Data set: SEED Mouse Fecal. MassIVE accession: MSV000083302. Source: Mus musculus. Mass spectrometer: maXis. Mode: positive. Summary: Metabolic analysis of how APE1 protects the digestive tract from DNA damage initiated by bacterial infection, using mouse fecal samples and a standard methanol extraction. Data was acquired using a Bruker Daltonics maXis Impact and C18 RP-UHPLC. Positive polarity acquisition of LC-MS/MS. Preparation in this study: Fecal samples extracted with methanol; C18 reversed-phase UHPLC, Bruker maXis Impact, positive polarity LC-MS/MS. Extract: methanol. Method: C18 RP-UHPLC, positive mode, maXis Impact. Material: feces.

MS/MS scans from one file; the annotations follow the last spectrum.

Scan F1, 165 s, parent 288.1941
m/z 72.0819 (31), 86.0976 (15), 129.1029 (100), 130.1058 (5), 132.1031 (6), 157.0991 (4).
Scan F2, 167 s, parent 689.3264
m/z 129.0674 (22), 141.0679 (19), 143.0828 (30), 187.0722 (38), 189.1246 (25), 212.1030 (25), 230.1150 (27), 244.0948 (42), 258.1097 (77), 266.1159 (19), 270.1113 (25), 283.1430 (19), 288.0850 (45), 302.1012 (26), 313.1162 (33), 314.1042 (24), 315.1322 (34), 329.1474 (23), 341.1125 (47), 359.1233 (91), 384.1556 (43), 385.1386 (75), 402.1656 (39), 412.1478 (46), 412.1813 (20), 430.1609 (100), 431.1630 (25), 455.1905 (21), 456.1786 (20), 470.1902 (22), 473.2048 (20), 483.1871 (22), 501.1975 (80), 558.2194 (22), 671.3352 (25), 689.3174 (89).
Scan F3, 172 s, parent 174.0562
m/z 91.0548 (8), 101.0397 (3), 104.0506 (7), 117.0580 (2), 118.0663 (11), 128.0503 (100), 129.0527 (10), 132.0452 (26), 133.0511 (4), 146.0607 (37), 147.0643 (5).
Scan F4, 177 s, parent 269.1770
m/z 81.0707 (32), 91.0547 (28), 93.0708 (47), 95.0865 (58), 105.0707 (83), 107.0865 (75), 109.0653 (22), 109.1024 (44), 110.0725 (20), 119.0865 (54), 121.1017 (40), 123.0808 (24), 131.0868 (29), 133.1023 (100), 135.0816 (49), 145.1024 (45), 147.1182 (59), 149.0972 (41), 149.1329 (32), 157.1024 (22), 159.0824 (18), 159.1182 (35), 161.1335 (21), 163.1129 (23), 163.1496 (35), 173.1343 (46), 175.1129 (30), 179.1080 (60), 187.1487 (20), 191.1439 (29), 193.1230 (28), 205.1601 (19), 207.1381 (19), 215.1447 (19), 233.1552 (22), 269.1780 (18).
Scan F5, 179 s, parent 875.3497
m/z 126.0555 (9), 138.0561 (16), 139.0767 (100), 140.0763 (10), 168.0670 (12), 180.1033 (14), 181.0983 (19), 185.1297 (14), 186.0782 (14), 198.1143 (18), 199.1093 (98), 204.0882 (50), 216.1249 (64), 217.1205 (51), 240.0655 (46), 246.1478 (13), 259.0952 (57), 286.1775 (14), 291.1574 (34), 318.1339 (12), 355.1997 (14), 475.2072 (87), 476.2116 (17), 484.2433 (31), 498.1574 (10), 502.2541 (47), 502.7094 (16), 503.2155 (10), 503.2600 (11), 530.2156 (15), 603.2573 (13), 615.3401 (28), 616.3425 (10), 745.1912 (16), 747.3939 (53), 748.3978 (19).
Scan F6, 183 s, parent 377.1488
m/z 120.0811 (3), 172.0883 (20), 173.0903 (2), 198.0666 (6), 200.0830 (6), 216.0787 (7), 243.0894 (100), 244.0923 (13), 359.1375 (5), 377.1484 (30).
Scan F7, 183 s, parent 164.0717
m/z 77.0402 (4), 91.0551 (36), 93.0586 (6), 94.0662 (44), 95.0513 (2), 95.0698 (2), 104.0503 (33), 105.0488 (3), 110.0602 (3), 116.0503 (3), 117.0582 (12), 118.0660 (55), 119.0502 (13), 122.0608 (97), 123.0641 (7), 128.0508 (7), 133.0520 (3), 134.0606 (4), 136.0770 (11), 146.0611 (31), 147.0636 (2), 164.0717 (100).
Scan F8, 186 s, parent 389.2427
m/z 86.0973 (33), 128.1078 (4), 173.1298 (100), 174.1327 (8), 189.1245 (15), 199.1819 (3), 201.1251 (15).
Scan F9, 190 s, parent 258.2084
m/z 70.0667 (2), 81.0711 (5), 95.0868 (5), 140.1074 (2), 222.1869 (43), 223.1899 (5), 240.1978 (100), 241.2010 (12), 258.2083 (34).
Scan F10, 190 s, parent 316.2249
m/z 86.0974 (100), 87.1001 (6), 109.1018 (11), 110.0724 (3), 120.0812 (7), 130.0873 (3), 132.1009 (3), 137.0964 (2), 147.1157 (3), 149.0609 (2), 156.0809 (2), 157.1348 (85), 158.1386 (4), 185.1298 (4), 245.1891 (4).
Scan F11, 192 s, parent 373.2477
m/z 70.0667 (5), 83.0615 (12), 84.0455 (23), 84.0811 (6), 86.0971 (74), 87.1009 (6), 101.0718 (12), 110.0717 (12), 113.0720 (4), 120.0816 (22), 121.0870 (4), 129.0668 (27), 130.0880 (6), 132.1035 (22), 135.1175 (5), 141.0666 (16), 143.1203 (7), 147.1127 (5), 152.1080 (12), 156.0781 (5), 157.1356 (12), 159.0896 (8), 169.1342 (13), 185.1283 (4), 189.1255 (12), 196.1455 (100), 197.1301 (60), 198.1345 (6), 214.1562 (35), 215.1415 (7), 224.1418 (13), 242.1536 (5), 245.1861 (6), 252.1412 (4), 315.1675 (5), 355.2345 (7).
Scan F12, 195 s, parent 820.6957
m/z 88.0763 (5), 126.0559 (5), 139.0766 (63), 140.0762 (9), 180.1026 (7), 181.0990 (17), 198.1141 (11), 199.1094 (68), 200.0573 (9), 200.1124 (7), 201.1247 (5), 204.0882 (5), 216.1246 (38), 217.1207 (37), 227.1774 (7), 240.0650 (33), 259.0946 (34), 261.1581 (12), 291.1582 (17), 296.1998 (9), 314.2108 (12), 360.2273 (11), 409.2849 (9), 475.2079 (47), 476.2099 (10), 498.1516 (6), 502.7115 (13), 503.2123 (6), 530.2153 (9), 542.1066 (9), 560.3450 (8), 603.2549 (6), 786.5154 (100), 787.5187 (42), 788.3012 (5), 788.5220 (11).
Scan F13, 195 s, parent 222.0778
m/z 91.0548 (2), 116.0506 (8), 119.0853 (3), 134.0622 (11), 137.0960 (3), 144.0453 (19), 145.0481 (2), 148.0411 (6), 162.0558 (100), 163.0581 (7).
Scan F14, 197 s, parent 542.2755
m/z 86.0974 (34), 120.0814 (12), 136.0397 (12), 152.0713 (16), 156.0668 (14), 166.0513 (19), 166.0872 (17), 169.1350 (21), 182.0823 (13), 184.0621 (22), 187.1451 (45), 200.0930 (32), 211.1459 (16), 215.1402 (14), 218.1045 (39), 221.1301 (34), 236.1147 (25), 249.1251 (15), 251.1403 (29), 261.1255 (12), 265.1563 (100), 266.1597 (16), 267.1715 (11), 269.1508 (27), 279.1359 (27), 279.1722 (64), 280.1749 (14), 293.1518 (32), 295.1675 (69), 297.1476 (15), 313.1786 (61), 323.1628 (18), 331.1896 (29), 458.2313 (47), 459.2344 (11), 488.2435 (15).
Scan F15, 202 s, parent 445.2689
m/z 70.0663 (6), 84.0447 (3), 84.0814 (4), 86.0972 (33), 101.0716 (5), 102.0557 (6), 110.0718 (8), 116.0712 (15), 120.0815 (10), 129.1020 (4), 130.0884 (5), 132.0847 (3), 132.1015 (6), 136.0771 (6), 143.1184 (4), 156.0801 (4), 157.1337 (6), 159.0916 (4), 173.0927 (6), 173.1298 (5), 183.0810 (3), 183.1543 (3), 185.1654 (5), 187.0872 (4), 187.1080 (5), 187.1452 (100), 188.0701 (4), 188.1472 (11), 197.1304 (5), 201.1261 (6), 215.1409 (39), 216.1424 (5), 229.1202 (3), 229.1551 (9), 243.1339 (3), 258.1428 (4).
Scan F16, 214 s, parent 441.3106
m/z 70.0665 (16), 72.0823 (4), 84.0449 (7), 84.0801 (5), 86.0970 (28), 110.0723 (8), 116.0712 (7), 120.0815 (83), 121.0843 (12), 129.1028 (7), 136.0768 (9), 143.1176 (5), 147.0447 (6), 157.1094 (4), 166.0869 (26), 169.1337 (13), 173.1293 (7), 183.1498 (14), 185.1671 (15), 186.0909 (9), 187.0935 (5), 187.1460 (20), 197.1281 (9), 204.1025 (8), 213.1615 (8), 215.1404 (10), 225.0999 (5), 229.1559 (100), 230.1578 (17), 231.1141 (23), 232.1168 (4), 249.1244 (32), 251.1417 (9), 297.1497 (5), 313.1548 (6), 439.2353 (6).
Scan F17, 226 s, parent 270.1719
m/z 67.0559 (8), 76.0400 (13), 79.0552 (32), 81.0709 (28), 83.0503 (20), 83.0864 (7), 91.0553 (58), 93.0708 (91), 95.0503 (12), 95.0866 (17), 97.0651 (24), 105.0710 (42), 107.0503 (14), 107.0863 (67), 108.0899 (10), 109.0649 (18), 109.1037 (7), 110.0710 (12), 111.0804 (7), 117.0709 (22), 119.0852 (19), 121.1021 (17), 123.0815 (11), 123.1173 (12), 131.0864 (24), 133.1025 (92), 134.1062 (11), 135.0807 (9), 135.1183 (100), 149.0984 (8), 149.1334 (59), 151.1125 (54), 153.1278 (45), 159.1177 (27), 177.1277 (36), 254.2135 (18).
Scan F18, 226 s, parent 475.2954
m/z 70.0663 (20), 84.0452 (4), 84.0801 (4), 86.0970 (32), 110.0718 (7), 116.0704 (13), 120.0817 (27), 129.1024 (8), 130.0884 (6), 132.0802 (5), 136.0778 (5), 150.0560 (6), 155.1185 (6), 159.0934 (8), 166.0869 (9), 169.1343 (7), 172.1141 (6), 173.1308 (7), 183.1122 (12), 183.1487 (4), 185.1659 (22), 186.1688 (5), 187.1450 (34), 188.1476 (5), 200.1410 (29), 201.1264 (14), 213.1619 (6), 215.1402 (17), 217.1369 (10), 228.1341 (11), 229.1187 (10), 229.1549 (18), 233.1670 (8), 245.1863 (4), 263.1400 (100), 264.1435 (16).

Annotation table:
F1 (288.1941): C13H26N3O4+; most likely C13H25N3O4 as [M+H]+. No structure assigned.
Peaks: 72.0819 = C4H10N+; 86.0976 = C5H12N+; 129.1029 = C6H13N2O+; 132.1031 = C6H14NO2+
Possible structures for C13H25N3O4 [M+H]+ (probability): Gly-Val-Leu, CC(C)CC(NC(=O)C(NC(=O)CN)C(C)C)C(=O)O 0.32; Gly-Val-Ile, CCC(C)C(NC(=O)C(NC(=O)CN)C(C)C)C(=O)O 0.07; other 0.61
F2 (689.3264): Unassigned.
F3 (174.0562): The ion is C10H8NO2+. Likely class: Indoles and derivatives.
Peaks: 91.0548 = C7H7+ loss of C3HNO2; 104.0506 = C7H6N+ loss of C3H2O2; 118.0663 = C8H8N+ loss of C2O2; 128.0503 = C9H6N+ loss of CH2O2; 132.0452 = C8H6NO+ loss of C2H2O; 146.0607 = C9H8NO+ loss of CO
F4 (269.1770): The ion is C15H25O4+. Likely class: Prenol lipids.
Peaks: 81.0707 = C6H9+; 91.0547 = C7H7+; 93.0708 = C7H9+; 95.0865 = C7H11+; 105.0707 = C8H9+; 107.0865 = C8H11+; 109.0653 = C7H9O+; 109.1024 = C8H13+; 119.0865 = C9H11+; 121.1017 = C9H13+; 123.0808 = C8H11O+; 131.0868 = C10H11+; 133.1023 = C10H13+; 135.0816 = C9H11O+; 145.1024 = C11H13+; 147.1182 = C11H15+; 149.0972 = C10H13O+; 149.1329 = C11H17+; 157.1024 = C12H13+; 159.1182 = C12H15+; 161.1335 = C12H17+; 163.1129 = C11H15O+; 163.1496 = C12H19+; 175.1129 = C12H15O+ loss of C3H10O3; 179.1080 = C11H15O2+ loss of C4H10O2; 187.1487 = C14H19+ loss of CH6O4; 191.1439 = C13H19O+ loss of C2H6O3; 193.1230 = C12H17O2+ loss of C3H8O2; 205.1601 = C14H21O+ loss of CH2O2 + H2O; 207.1381 = C13H19O2+ loss of C2H6O2; 215.1447 = C15H19O+ loss of 3 H2O; 233.1552 = C15H21O2+ loss of 2 H2O; 269.1780 = C15H25O4+ precursor
Possible structures for C15H24O4 [M+H]+ (probability): Deoxydihydro-artemisinin, CC1CCC2C(C)C(O)OC3OC4(C)CCC1C32O4 0.06; CC1CCC2C(C)COC3OC4(C)CCC1C32OO4 0.04; other 0.90
F5 (875.3497): Unknown.
F6 (377.1488): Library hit: Riboflavin; C17H20N4O6; [M+H]+; Cc1cc2nc3c(=O)[nH]c(=O)nc-3n(CC(O)C(O)C(O)CO)c2cc1C. Compound class: Organoheterocyclic compounds > Pteridines and derivatives.
Peaks: 198.0666 = C11H8N3O+; 200.0830 = C11H10N3O+; 359.1375 = C17H19N4O5+ loss of H2O; 377.1484 = C17H21N4O6+ precursor
F7 (164.0717): The ion is C9H10NO2+.
Peaks: 91.0551 = C7H7+ loss of C2H3NO2; 94.0662 = C6H8N+ loss of C3H2O2; 104.0503 = C7H6N+ loss of C2H4O2; 118.0660 = C8H8N+ loss of CH2O2; 119.0502 = C8H7O+ loss of CH3NO; 122.0608 = C7H8NO+ loss of C2H2O; 128.0508 = C9H6N+ loss of 2 H2O; 134.0606 = C8H8NO+ loss of CH2O; 136.0770 = C8H10NO+ loss of CO; 146.0611 = C9H8NO+ loss of H2O; 164.0717 = C9H10NO2+ precursor
F8 (389.2427): C17H33N4O6+; most likely C17H32N4O6 as [M+H]+. No structure assigned. Likely class: Polypeptides.
Peaks: 86.0973 = C5H12N+; 128.1078 = C7H14NO+; 173.1298 = C8H17N2O2+; 189.1245 = C8H17N2O3+; 201.1251 = C9H17N2O3+
Possible structures for C17H32N4O6 [M+H]+ (probability): CC(C)CC(NC(=O)C(N)CO)C(=O)NC(CC(C)C)C(=O)NCC(=O)O (in silico) 0.12; CCC(C)C(NC(=O)C(N)CO)C(=O)NC(CC(C)C)C(=O)NCC(=O)O (in silico) 0.03; other 0.85
F9 (258.2084): C14H28NO3+; most likely C14H27NO3 as [M+H]+. No structure assigned.
Peaks: 81.0711 = C6H9+; 95.0868 = C7H11+; 222.1869 = C14H24NO+ loss of 2 H2O; 240.1978 = C14H26NO2+ loss of H2O; 258.2083 = C14H28NO3+ precursor
Possible structures for C14H27NO3 [M+H]+ (probability): CC1NC(CCCCCCCC(=O)O)CCC1O 0.13; other 0.87
F10 (316.2249): C15H30N3O4+; most likely C15H29N3O4 as [M+H]+. No structure assigned.
Peaks: 86.0974 = C5H12N+; 109.1018 = C8H13+; 120.0812 = C8H10N+; 157.1348 = C8H17N2O+; 185.1298 = C9H17N2O2+
Possible structures for C15H29N3O4 [M+H]+ (probability): Ala-Ile-Ile, CCC(C)C(NC(=O)C(NC(=O)C(C)N)C(C)CC)C(=O)O 0.08; Ala-Ile-Leu, CCC(C)C(NC(=O)C(C)N)C(=O)NC(CC(C)C)C(=O)O 0.06; Ala-Leu-Ile, CCC(C)C(NC(=O)C(CC(C)C)NC(=O)C(C)N)C(=O)O 0.05; Ala-Leu-Leu, CC(C)CC(NC(=O)C(CC(C)C)NC(=O)C(C)N)C(=O)O 0.03; other 0.78
F11 (373.2477): C17H33N4O5+; most likely C17H32N4O5 as [M+H]+. No structure assigned.
Peaks: 83.0615 = C4H7N2+; 84.0455 = C4H6NO+; 84.0811 = C5H10N+; 86.0971 = C5H12N+; 101.0718 = C4H9N2O+; 110.0717 = C5H8N3+; 113.0720 = C5H9N2O+; 120.0816 = C8H10N+; 129.0668 = C5H9N2O2+; 132.1035 = C6H14NO2+; 135.1175 = C10H15+; 141.0666 = C6H9N2O2+; 147.1127 = C6H15N2O2+; 152.1080 = C9H14NO+; 169.1342 = C9H17N2O+; 185.1283 = C9H17N2O2+; 196.1455 = C10H18N3O+; 197.1301 = C10H17N2O2+; 214.1562 = C10H20N3O2+; 215.1415 = C15H19O+; 224.1418 = C16H18N+; 242.1536 = C16H20NO+; 245.1861 = C12H25N2O3+; 315.1675 = C13H23N4O5+ loss of C4H10; 355.2345 = C17H31N4O4+ loss of H2O
F12 (820.6957): Unknown.
F13 (222.0778): C11H12NO4+; most likely C11H11NO4 as [M+H]+. No structure assigned.
Peaks: 116.0506 = C8H6N+; 144.0453 = C9H6NO+ loss of C2H6O3; 162.0558 = C9H8NO2+ loss of C2H4O2
Possible structures for C11H11NO4 [M+H]+ (probability): 3,5-dihydroxy-3-(2-oxopropyl)-1H-indol-2-one, CC(=O)CC1(O)C(=O)Nc2ccc(O)cc21 0.22; Methyl 5-hydroxyoxindole-3-acetate, COC(=O)CC1C(=O)Nc2ccc(O)cc21 0.16; (7-hydroxy-2-oxo-3,4-dihydro-1H-quinolin-3-yl) acetate, CC(=O)OC1Cc2ccc(O)cc2NC1=O 0.03; other 0.59
F14 (542.2755): C25H40N3O10+; most likely C25H39N3O10 as [M+H]+. No structure assigned. Likely class: Carboxylic acids and derivatives.
Peaks: 86.0974 = C5H12N+; 120.0814 = C8H10N+; 136.0397 = C7H6NO2+; 152.0713 = C8H10NO2+; 156.0668 = C7H10NO3+; 166.0513 = C8H8NO3+; 166.0872 = C9H12NO2+; 169.1350 = C9H17N2O+; 182.0823 = C9H12NO3+; 184.0621 = C8H10NO4+; 187.1451 = C9H19N2O2+; 200.0930 = C9H14NO4+; 211.1459 = C11H19N2O2+; 215.1402 = C10H19N2O3+; 221.1301 = C12H17N2O2+; 236.1147 = C9H18NO6+; 249.1251 = C13H17N2O3+; 251.1403 = C13H19N2O3+; 267.1715 = C14H23N2O3+; 269.1508 = C13H21N2O4+; 297.1476 = C19H21O3+; 323.1628 = C16H23N2O5+; 458.2313 = C24H32N3O6+ loss of CH8O4; 488.2435 = C25H34N3O7+ loss of 3 H2O
Possible structures for C25H39N3O10 [M+H]+ (probability): CC(C)CC(NC(=O)C(NCC(=O)C(O)C(O)C(O)CO)C(C)O)C(=O)NC(Cc1ccccc1)C(=O)O (in silico) 0.18; CCC(C)C(NC(=O)C(NCC(=O)C(O)C(O)C(O)CO)C(C)O)C(=O)NC(Cc1ccccc1)C(=O)O (in silico) 0.03; other 0.79
F15 (445.2689): C20H37N4O7+; most likely C20H36N4O7 as [M+H]+. No structure assigned.
Peaks: 70.0663 = C4H8N+; 86.0972 = C5H12N+; 101.0716 = C4H9N2O+; 102.0557 = C4H8NO2+; 110.0718 = C5H8N3+; 116.0712 = C5H10NO2+; 120.0815 = C8H10N+; 129.1020 = C6H13N2O+; 132.1015 = C6H14NO2+; 136.0771 = C8H10NO+; 143.1184 = C7H15N2O+; 157.1337 = C8H17N2O+; 159.0916 = C10H11N2+; 173.0927 = C7H13N2O3+; 173.1298 = C8H17N2O2+; 185.1654 = C10H21N2O+; 187.1080 = C8H15N2O3+; 187.1452 = C9H19N2O2+; 197.1304 = C10H17N2O2+; 215.1409 = C10H19N2O3+; 229.1551 = C11H21N2O3+
F16 (441.3106): C22H41N4O5+; most likely C22H40N4O5 as [M+H]+. No structure assigned.
Peaks: 70.0665 = C4H8N+; 84.0449 = C4H6NO+; 84.0801 = C5H10N+; 86.0970 = C5H12N+; 110.0723 = C5H8N3+; 116.0712 = C5H10NO2+; 120.0815 = C8H10N+; 129.1028 = C6H13N2O+; 136.0768 = C8H10NO+; 143.1176 = C7H15N2O+; 147.0447 = C9H7O2+; 157.1094 = C6H13N4O+; 166.0869 = C9H12NO2+; 169.1337 = C9H17N2O+; 173.1293 = C8H17N2O2+; 183.1498 = C10H19N2O+; 186.0909 = C12H12NO+; 197.1281 = C10H17N2O2+; 204.1025 = C12H14NO2+; 213.1615 = C11H21N2O2+; 215.1404 = C10H19N2O3+; 229.1559 = C11H21N2O3+; 231.1141 = C13H15N2O2+
F17 (270.1719): C14H24NO4+; most likely C14H23NO4 as [M+H]+. No structure assigned.
Peaks: 76.0400 = C2H6NO2+; 79.0552 = C6H7+; 81.0709 = C6H9+; 83.0503 = C5H7O+; 83.0864 = C6H11+; 91.0553 = C7H7+; 93.0708 = C7H9+; 95.0503 = C6H7O+; 95.0866 = C7H11+; 97.0651 = C6H9O+; 105.0710 = C8H9+; 107.0503 = C7H7O+; 107.0863 = C8H11+; 109.0649 = C7H9O+; 111.0804 = C7H11O+; 117.0709 = C9H9+; 119.0852 = C9H11+; 121.1021 = C9H13+; 123.0815 = C8H11O+; 123.1173 = C9H15+; 131.0864 = C10H11+; 133.1025 = C10H13+; 135.0807 = C9H11O+; 135.1183 = C10H15+; 149.1334 = C11H17+; 151.1125 = C10H15O+; 153.1278 = C10H17O+; 159.1177 = C12H15+; 177.1277 = C12H17O+ loss of C2H7NO3
Possible structures for C14H23NO4 [M+H]+ (probability): CCCCCC1C(=O)CCC1CC(=O)NCC(=O)O (in silico) 0.12; other 0.88
F18 (475.2954): C25H39N4O5+; most likely C25H38N4O5 as [M+H]+. No structure assigned.
Peaks: 70.0663 = C4H8N+; 84.0452 = C4H6NO+; 84.0801 = C5H10N+; 86.0970 = C5H12N+; 110.0718 = C5H8N3+; 116.0704 = C5H10NO2+; 120.0817 = C8H10N+; 129.1024 = C6H13N2O+; 132.0802 = C9H10N+; 150.0560 = C8H8NO2+; 155.1185 = C8H15N2O+; 166.0869 = C9H12NO2+; 169.1343 = C9H17N2O+; 183.1122 = C9H15N2O2+; 183.1487 = C10H19N2O+; 185.1659 = C10H21N2O+; 187.1450 = C9H19N2O2+; 201.1264 = C14H17O+; 213.1619 = C16H21+; 215.1402 = C10H19N2O3+; 228.1341 = C10H18N3O3+; 229.1187 = C10H17N2O4+; 229.1549 = C11H21N2O3+; 233.1670 = C14H21N2O+; 245.1863 = C12H25N2O3+; 263.1400 = C14H19N2O3+
